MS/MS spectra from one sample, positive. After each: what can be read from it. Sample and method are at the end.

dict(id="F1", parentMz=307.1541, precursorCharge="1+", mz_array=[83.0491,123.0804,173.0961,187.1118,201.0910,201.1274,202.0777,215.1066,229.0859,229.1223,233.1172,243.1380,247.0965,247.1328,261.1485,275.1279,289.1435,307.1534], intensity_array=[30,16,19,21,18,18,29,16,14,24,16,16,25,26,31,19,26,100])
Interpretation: Ion formula C17H23O5+; adduct and structure open. It comes off at 385 s.
Annotated peaks: 307.1534: C17H23O5+ precursor | 289.1435: C17H21O4+ loss of H2O | 275.1279: C16H19O4+ loss of CH4O | 261.1485: C16H21O3+ loss of CH2O2 | 247.1328: C15H19O3+ loss of C2H4O2 | 247.0965: C14H15O4+ loss of C3H8O | 243.1380: C16H19O2+ loss of CH2O2 + H2O | 233.1172: C14H17O3+ loss of C3H6O2 | 229.1223: C15H17O2+ loss of C2H6O3 | 229.0859: C14H13O3+ loss of C3H10O2 | 215.1066: C14H15O2+ loss of C3H8O3 | 201.1274: C14H17O+ | 201.0910: C13H13O2+ | 187.1118: C13H15O+ | 173.0961: C12H13O+ | 83.0491: C5H7O+

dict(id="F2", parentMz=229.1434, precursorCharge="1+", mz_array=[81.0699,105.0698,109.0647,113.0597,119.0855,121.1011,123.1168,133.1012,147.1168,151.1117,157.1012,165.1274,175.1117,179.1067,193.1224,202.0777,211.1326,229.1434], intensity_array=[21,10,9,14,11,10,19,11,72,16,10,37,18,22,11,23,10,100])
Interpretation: C12H21O4+; most likely C12H20O4 as [M+H]+. No structure assigned. It comes off at 386 s.
Annotated peaks: 229.1434: C12H21O4+ precursor | 211.1326: C12H19O3+ loss of H2O | 193.1224: C12H17O2+ loss of 2 H2O | 179.1067: C11H15O2+ loss of CH6O2 | 175.1117: C12H15O+ loss of 3 H2O | 165.1274: C11H17O+ loss of CH2O2 + H2O | 157.1012: C12H13+ loss of H8O4 | 151.1117: C10H15O+ loss of C2H6O3 | 147.1168: C11H15+ loss of CH6O4 | 133.1012: C10H13+ loss of C2H8O4 | 123.1168: C9H15+ | 119.0855: C9H11+ | 113.0597: C6H9O2+ | 109.0647: C7H9O+ | 105.0698: C8H9+ | 81.0699: C6H9+

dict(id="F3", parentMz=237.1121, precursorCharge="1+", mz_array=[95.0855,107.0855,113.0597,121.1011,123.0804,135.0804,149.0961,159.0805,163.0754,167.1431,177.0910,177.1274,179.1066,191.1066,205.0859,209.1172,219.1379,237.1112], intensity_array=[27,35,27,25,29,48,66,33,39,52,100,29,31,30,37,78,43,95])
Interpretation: Ion formula C13H17O4+; adduct and structure open. It comes off at 387 s.
Annotated peaks: 237.1112: C13H17O4+ precursor | 209.1172: C12H17O3+ loss of CO | 205.0859: C12H13O3+ loss of CH4O | 191.1066: C12H15O2+ loss of CH2O2 | 179.1066: C11H15O2+ loss of C2H2O2 | 177.0910: C11H13O2+ loss of C2H4O2 | 163.0754: C10H11O2+ loss of C3H6O2 | 159.0805: C11H11O+ loss of C2H6O3 | 149.0961: C10H13O+ loss of C3H4O3 | 135.0804: C9H11O+ | 113.0597: C6H9O2+ | 107.0855: C8H11+ | 95.0855: C7H11+

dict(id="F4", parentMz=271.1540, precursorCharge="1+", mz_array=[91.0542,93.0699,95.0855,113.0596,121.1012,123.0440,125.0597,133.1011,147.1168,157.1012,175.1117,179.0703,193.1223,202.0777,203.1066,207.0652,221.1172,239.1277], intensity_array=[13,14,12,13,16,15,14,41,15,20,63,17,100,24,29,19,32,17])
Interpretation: C14H23O5+; most likely C14H22O5 as [M+H]+. No structure assigned. It comes off at 388 s.
Annotated peaks: 239.1277: C13H19O4+ loss of CH4O | 221.1172: C13H17O3+ loss of CH6O2 | 203.1066: C13H15O2+ loss of CH8O3 | 193.1223: C12H17O2+ loss of C2H6O3 | 175.1117: C12H15O+ loss of C2H8O4 | 157.1012: C12H13+ | 147.1168: C11H15+ | 133.1011: C10H13+ | 125.0597: C7H9O2+ | 123.0440: C7H7O2+ | 113.0596: C6H9O2+ | 95.0855: C7H11+ | 93.0699: C7H9+ | 91.0542: C7H7+

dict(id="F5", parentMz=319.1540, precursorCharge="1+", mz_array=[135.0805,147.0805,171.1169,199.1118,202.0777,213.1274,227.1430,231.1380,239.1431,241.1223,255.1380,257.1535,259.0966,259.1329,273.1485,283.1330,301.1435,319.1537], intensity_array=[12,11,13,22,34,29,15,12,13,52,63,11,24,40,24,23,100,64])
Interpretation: Ion formula C18H23O5+; adduct and structure open. It comes off at 390 s.
Annotated peaks: 319.1537: C18H23O5+ precursor | 301.1435: C18H21O4+ loss of H2O | 283.1330: C18H19O3+ loss of 2 H2O | 273.1485: C17H21O3+ loss of CH2O2 | 259.1329: C16H19O3+ loss of C2H4O2 | 259.0966: C15H15O4+ loss of C3H8O | 257.1535: C17H21O2+ loss of CH2O3 | 255.1380: C17H19O2+ loss of CH2O2 + H2O | 241.1223: C16H17O2+ loss of C2H6O3 | 239.1431: C17H19O+ loss of CH4O4 | 231.1380: C15H19O2+ loss of C3H4O3 | 227.1430: C16H19O+ loss of C2H4O4 | 213.1274: C15H17O+ | 199.1118: C14H15O+ | 171.1169: C13H15+ | 147.0805: C10H11O+ | 135.0805: C9H11O+

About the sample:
Instrument: Orbitrap Exploris 120
Preparation in this study: Positive mode LC-MS/MS on an Orbitrap Exploris 120, data-dependent MS2 acquisition.
Sample metadata: material: algal extract mixed with marine dissolved organic matter; method: positive mode, MS2, Orbitrap Exploris 120
Dataset: DOM Interlab LCMS Study - Lab 19
